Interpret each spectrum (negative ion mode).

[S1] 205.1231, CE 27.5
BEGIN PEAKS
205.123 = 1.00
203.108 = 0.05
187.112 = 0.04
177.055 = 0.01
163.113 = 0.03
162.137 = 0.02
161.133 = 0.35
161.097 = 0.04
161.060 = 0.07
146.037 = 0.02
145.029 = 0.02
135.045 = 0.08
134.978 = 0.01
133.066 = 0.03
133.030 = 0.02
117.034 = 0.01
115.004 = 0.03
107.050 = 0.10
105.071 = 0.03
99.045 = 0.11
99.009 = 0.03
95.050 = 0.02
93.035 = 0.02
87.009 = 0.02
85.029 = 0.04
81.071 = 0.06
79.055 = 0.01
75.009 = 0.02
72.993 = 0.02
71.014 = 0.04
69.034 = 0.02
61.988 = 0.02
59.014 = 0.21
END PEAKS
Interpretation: The ion is C13H17O2-.
Assigned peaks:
- 205.123: C13H17O2- (precursor)
- 187.112: C13H15O- (H2O lost)
- 163.113: C11H15O- (C2H2O lost)
- 161.133: C12H17- (CO2 lost)
- 161.097: C11H13O- (C2H4O lost)
- 161.060: C10H9O2- (C3H8 lost)
- 135.045: C8H7O2- (C5H10 lost)
- 133.066: C9H9O- (C4H8O lost)
- 133.030: C8H5O2- (C5H12 lost)
- 107.050: C7H7O- (C6H10O lost)
- 105.071: C8H9- (C5H8O2 lost)
- 99.045: C5H7O2- (C8H10 lost)
- 95.050: C6H7O- (C7H10O lost)
- 93.035: C6H5O- (C7H12O lost)
- 85.029: C4H5O2- (C9H12 lost)
- 81.071: C6H9- (C7H8O2 lost)
- 79.055: C6H7- (C7H10O2 lost)
- 71.014: C3H3O2- (C10H14 lost)
- 69.034: C4H5O- (C9H12O lost)
- 59.014: C2H3O2- (C11H14 lost)

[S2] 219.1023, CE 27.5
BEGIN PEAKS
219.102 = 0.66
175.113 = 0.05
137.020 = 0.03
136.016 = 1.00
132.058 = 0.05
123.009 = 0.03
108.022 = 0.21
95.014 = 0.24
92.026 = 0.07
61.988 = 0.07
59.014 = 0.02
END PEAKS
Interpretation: Ion C13H15O3-, likely [M-H]- of C13H16O3; structure open. Class: Benzene and substituted derivatives.
Candidates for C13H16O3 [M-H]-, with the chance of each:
- [(E)-hex-2-enyl] 4-hydroxybenzoate, CCCC=CCOC(=O)c1ccc(O)cc1 (in silico) 0.10
- 4-[(E)-hex-2-enoxy]benzoic acid, CCCC=CCOc1ccc(C(=O)O)cc1 0.05
- hex-1-en-3-yl 4-hydroxybenzoate, C=CC(CCC)OC(=O)c1ccc(O)cc1 0.03
- something else 0.82
Assigned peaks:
- 219.102: C13H15O3- (precursor)
- 175.113: C12H15O- (CO2 lost)
- 136.016: C7H4O3-•
- 108.022: C6H4O2-•
- 95.014: C5H3O2- (C8H12O lost)

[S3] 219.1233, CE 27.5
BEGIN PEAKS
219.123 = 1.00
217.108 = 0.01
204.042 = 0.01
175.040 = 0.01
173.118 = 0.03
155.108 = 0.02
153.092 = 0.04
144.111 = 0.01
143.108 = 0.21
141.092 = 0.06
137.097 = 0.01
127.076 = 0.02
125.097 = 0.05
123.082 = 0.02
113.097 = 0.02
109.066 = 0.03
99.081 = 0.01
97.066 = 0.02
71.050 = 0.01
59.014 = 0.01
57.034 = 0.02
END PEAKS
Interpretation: The ion is C10H19O5-.
Assigned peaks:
- 219.123: C10H19O5- (precursor)
- 173.118: C9H17O3- (CH2O2 lost)
- 155.108: C9H15O2- (CH2O2 + H2O lost)
- 153.092: C9H13O2- (CH6O3 lost)
- 143.108: C8H15O2- (C2H4O3 lost)
- 141.092: C8H13O2- (C2H6O3 lost)
- 137.097: C9H13O- (CH6O4 lost)
- 127.076: C7H11O2- (C3H8O3 lost)
- 125.097: C8H13O- (C2H6O4 lost)
- 123.082: C8H11O- (C2H8O4 lost)
- 113.097: C7H13O- (C3H6O4 lost)
- 109.066: C7H9O- (C3H10O4 lost)
- 97.066: C6H9O- (C4H10O4 lost)
- 59.014: C2H3O2- (C8H16O3 lost)
- 57.034: C3H5O- (C7H14O4 lost)

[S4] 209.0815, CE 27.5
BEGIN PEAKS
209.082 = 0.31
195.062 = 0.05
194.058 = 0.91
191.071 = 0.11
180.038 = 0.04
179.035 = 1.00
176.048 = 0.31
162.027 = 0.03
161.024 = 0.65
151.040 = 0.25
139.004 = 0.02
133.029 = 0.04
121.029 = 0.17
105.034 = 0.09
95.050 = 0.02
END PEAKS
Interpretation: The ion is C11H13O4-. Class: Phenols.
Assigned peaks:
- 209.082: C11H13O4- (precursor)
- 194.058: C10H10O4-•
- 191.071: C11H11O3- (H2O lost)
- 179.035: C9H7O4- (C2H6 lost)
- 176.048: C10H8O3-•
- 161.024: C9H5O3- (C2H8O lost)
- 151.040: C8H7O3- (C3H6O lost)
- 133.029: C8H5O2- (C3H8O2 lost)
- 121.029: C7H5O2- (C4H8O2 lost)
- 105.034: C7H5O- (C4H8O3 lost)

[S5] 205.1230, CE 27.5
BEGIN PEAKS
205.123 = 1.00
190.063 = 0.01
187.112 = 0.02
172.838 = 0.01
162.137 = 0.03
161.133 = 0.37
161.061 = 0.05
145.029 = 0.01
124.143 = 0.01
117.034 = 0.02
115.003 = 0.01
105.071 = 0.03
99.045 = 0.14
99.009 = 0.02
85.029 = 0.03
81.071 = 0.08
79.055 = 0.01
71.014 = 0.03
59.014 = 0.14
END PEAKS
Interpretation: The ion is C13H17O2-.
Assigned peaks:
- 205.123: C13H17O2- (precursor)
- 161.133: C12H17- (CO2 lost)
- 161.061: C10H9O2- (C3H8 lost)
- 117.034: C8H5O- (C5H12O lost)
- 105.071: C8H9- (C5H8O2 lost)
- 99.045: C5H7O2- (C8H10 lost)
- 85.029: C4H5O2- (C9H12 lost)
- 81.071: C6H9- (C7H8O2 lost)
- 71.014: C3H3O2- (C10H14 lost)
- 59.014: C2H3O2- (C11H14 lost)

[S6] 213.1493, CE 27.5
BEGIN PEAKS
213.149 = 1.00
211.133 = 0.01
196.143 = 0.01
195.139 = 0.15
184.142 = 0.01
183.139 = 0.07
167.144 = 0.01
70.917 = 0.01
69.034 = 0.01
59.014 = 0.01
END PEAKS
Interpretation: The ion is C12H21O3-.
Assigned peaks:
- 213.149: C12H21O3- (precursor)
- 195.139: C12H19O2- (H2O lost)
- 183.139: C11H19O2- (CH2O lost)
- 167.144: C11H19O- (CH2O2 lost)
- 69.034: C4H5O- (C8H16O2 lost)

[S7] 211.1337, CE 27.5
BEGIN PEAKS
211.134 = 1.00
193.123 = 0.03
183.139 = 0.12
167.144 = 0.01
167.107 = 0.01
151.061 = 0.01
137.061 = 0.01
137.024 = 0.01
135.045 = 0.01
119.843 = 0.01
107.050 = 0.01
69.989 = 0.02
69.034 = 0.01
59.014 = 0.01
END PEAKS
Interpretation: The ion is C12H19O3-. Class: Fatty Acyls.
Assigned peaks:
- 211.134: C12H19O3- (precursor)
- 193.123: C12H17O2- (H2O lost)
- 183.139: C11H19O2- (CO lost)
- 167.144: C11H19O- (CO2 lost)
- 137.061: C8H9O2- (C4H10O lost)
- 107.050: C7H7O- (C5H12O2 lost)
- 69.034: C4H5O- (C8H14O2 lost)
- 59.014: C2H3O2- (C10H16O lost)

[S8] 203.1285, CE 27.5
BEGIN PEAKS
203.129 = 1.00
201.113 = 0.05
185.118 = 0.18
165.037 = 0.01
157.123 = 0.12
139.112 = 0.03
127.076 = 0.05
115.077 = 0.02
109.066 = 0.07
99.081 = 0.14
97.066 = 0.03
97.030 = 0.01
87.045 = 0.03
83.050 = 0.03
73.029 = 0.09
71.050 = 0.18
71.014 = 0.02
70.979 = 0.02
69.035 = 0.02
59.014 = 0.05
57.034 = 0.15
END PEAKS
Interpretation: The ion is C10H19O4-.
Assigned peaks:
- 203.129: C10H19O4- (precursor)
- 185.118: C10H17O3- (H2O lost)
- 157.123: C9H17O2- (CH2O2 lost)
- 139.112: C9H15O- (CH2O2 + H2O lost)
- 127.076: C7H11O2- (C3H8O2 lost)
- 115.077: C6H11O2- (C4H8O2 lost)
- 109.066: C7H9O- (C3H10O3 lost)
- 99.081: C6H11O- (C4H8O3 lost)
- 97.066: C6H9O- (C4H10O3 lost)
- 97.030: C5H5O2- (C5H14O2 lost)
- 87.045: C4H7O2- (C6H12O2 lost)
- 83.050: C5H7O- (C5H12O3 lost)
- 73.029: C3H5O2- (C7H14O2 lost)
- 71.050: C4H7O- (C6H12O3 lost)
- 71.014: C3H3O2- (C7H16O2 lost)
- 69.035: C4H5O- (C6H14O3 lost)
- 59.014: C2H3O2- (C8H16O2 lost)
- 57.034: C3H5O- (C7H14O3 lost)

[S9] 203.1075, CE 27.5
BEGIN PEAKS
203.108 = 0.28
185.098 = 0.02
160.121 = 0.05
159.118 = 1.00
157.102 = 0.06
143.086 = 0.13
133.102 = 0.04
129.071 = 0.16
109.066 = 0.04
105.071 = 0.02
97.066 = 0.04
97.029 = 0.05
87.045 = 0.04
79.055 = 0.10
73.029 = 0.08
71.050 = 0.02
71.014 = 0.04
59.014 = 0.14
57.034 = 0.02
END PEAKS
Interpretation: The ion is C13H15O2-.
Assigned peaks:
- 203.108: C13H15O2- (precursor)
- 159.118: C12H15- (CO2 lost)
- 157.102: C12H13- (CH2O2 lost)
- 143.086: C11H11- (C2H4O2 lost)
- 133.102: C10H13- (C3H2O2 lost)
- 129.071: C10H9- (C3H6O2 lost)
- 109.066: C7H9O- (C6H6O lost)
- 97.066: C6H9O- (C7H6O lost)
- 97.029: C5H5O2- (C8H10 lost)
- 79.055: C6H7- (C7H8O2 lost)
- 73.029: C3H5O2- (C10H10 lost)
- 59.014: C2H3O2- (C11H12 lost)

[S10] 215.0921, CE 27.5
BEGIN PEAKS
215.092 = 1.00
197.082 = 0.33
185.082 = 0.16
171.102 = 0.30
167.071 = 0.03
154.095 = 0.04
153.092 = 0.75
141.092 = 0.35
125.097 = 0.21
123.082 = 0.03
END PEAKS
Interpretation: Ion C10H15O5-, likely [M-H]- of C10H16O5; structure open.
Assigned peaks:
- 215.092: C10H15O5- (precursor)
- 197.082: C10H13O4- (H2O lost)
- 185.082: C9H13O4- (CH2O lost)
- 171.102: C9H15O3- (CO2 lost)
- 167.071: C9H11O3- (CH4O2 lost)
- 153.092: C9H13O2- (CH2O3 lost)
- 141.092: C8H13O2- (C2H2O3 lost)
- 125.097: C8H13O- (C2H2O4 lost)

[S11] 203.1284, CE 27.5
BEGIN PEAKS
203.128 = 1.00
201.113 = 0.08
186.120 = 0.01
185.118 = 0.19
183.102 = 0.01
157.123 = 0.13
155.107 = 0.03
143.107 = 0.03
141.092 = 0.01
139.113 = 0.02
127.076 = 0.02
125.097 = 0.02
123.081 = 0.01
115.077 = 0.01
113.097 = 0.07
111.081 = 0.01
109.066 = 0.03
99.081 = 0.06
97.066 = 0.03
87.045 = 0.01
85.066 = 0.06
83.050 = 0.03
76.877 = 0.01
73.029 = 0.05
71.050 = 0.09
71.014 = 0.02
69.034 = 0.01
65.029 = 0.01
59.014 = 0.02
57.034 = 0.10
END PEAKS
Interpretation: The ion is C10H19O4-.
Assigned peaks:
- 203.128: C10H19O4- (precursor)
- 185.118: C10H17O3- (H2O lost)
- 157.123: C9H17O2- (CH2O2 lost)
- 155.107: C9H15O2- (CH4O2 lost)
- 143.107: C8H15O2- (C2H4O2 lost)
- 141.092: C8H13O2- (C2H6O2 lost)
- 139.113: C9H15O- (CH2O2 + H2O lost)
- 127.076: C7H11O2- (C3H8O2 lost)
- 125.097: C8H13O- (C2H6O3 lost)
- 123.081: C8H11O- (C2H8O3 lost)
- 115.077: C6H11O2- (C4H8O2 lost)
- 113.097: C7H13O- (C3H6O3 lost)
- 109.066: C7H9O- (C3H10O3 lost)
- 99.081: C6H11O- (C4H8O3 lost)
- 97.066: C6H9O- (C4H10O3 lost)
- 87.045: C4H7O2- (C6H12O2 lost)
- 85.066: C5H9O- (C5H10O3 lost)
- 83.050: C5H7O- (C5H12O3 lost)
- 73.029: C3H5O2- (C7H14O2 lost)
- 71.050: C4H7O- (C6H12O3 lost)
- 71.014: C3H3O2- (C7H16O2 lost)
- 59.014: C2H3O2- (C8H16O2 lost)
- 57.034: C3H5O- (C7H14O3 lost)

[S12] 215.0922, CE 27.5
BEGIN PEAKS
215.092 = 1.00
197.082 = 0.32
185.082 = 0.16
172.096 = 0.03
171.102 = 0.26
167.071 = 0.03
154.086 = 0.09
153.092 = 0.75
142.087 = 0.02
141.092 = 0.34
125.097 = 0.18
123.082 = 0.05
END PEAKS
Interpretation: Ion C10H15O5-, likely [M-H]- of C10H16O5; structure open.
Assigned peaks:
- 215.092: C10H15O5- (precursor)
- 197.082: C10H13O4- (H2O lost)
- 185.082: C9H13O4- (CH2O lost)
- 171.102: C9H15O3- (CO2 lost)
- 153.092: C9H13O2- (CH2O3 lost)
- 141.092: C8H13O2- (C2H2O3 lost)
- 125.097: C8H13O- (C2H2O4 lost)
- 123.082: C8H11O- (C2H4O4 lost)

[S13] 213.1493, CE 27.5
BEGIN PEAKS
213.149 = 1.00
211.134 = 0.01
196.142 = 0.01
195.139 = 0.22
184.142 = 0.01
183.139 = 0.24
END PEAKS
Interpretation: The ion is C12H21O3-.
Assigned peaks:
- 213.149: C12H21O3- (precursor)
- 195.139: C12H19O2- (H2O lost)
- 183.139: C11H19O2- (CH2O lost)

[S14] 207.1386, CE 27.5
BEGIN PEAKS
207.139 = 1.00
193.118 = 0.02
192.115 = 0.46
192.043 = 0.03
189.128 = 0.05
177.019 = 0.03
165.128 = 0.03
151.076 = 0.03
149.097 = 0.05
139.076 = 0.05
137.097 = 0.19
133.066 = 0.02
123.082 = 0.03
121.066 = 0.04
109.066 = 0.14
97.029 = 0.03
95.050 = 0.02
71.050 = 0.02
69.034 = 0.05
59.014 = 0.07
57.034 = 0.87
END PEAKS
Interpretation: The ion is C13H19O2-.
Assigned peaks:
- 207.139: C13H19O2- (precursor)
- 192.115: C12H16O2-•
- 189.128: C13H17O- (H2O lost)
- 149.097: C10H13O- (C3H6O lost)
- 139.076: C8H11O2- (C5H8 lost)
- 137.097: C9H13O- (C4H6O lost)
- 121.066: C8H9O- (C5H10O lost)
- 109.066: C7H9O- (C6H10O lost)
- 69.034: C4H5O- (C9H14O lost)
- 59.014: C2H3O2- (C11H16 lost)
- 57.034: C3H5O- (C10H14O lost)

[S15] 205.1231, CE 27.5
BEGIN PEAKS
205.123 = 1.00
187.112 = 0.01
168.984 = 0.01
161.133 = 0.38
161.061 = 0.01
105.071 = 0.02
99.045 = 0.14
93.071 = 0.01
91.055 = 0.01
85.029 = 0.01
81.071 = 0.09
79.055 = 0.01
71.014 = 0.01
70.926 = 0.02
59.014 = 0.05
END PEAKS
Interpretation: The ion is C13H17O2-.
Assigned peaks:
- 205.123: C13H17O2- (precursor)
- 161.133: C12H17- (CO2 lost)
- 105.071: C8H9- (C5H8O2 lost)
- 99.045: C5H7O2- (C8H10 lost)
- 81.071: C6H9- (C7H8O2 lost)
- 59.014: C2H3O2- (C11H14 lost)

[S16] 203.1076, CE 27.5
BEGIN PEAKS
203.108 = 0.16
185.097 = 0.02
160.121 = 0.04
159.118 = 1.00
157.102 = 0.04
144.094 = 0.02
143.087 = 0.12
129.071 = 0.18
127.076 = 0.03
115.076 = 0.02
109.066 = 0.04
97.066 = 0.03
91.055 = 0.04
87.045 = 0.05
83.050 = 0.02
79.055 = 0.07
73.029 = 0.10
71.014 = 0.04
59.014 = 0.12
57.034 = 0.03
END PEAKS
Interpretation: The ion is C13H15O2-.
Assigned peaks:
- 203.108: C13H15O2- (precursor)
- 159.118: C12H15- (CO2 lost)
- 157.102: C12H13- (CH2O2 lost)
- 143.087: C11H11- (C2H4O2 lost)
- 129.071: C10H9- (C3H6O2 lost)
- 109.066: C7H9O- (C6H6O lost)
- 87.045: C4H7O2- (C9H8 lost)
- 79.055: C6H7- (C7H8O2 lost)
- 73.029: C3H5O2- (C10H10 lost)
- 71.014: C3H3O2- (C10H12 lost)
- 59.014: C2H3O2- (C11H12 lost)

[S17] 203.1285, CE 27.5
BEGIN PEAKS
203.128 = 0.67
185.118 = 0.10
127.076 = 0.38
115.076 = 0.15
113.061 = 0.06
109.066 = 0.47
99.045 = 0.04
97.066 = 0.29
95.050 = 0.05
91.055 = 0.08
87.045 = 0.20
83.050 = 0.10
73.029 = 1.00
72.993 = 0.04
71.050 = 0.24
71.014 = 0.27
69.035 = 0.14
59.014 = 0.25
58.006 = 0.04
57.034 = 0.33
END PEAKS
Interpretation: The ion is C10H19O4-.
Assigned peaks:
- 203.128: C10H19O4- (precursor)
- 185.118: C10H17O3- (H2O lost)
- 127.076: C7H11O2- (C3H8O2 lost)
- 115.076: C6H11O2- (C4H8O2 lost)
- 113.061: C6H9O2- (C4H10O2 lost)
- 109.066: C7H9O- (C3H10O3 lost)
- 99.045: C5H7O2- (C5H12O2 lost)
- 97.066: C6H9O- (C4H10O3 lost)
- 95.050: C6H7O- (C4H12O3 lost)
- 91.055: C7H7- (C3H12O4 lost)
- 87.045: C4H7O2- (C6H12O2 lost)
- 83.050: C5H7O- (C5H12O3 lost)
- 73.029: C3H5O2- (C7H14O2 lost)
- 72.993: C2HO3- (C8H18O lost)
- 71.050: C4H7O- (C6H12O3 lost)
- 71.014: C3H3O2- (C7H16O2 lost)
- 69.035: C4H5O- (C6H14O3 lost)
- 59.014: C2H3O2- (C8H16O2 lost)
- 57.034: C3H5O- (C7H14O3 lost)

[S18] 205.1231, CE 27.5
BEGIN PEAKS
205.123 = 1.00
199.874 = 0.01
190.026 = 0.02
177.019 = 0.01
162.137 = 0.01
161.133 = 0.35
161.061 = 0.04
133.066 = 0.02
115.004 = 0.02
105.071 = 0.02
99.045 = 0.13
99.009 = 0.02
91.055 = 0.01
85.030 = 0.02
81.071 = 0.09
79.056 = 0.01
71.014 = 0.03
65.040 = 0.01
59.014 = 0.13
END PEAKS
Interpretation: The ion is C13H17O2-.
Assigned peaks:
- 205.123: C13H17O2- (precursor)
- 161.133: C12H17- (CO2 lost)
- 161.061: C10H9O2- (C3H8 lost)
- 133.066: C9H9O- (C4H8O lost)
- 105.071: C8H9- (C5H8O2 lost)
- 99.045: C5H7O2- (C8H10 lost)
- 85.030: C4H5O2- (C9H12 lost)
- 81.071: C6H9- (C7H8O2 lost)
- 71.014: C3H3O2- (C10H14 lost)
- 59.014: C2H3O2- (C11H14 lost)

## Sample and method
Species named by the depositors: Osmanthus fragrans
Instrument: Q Exactive
Study: Reference metabolome of Osmanthus fragrans, several tissues, redundant spectra removed
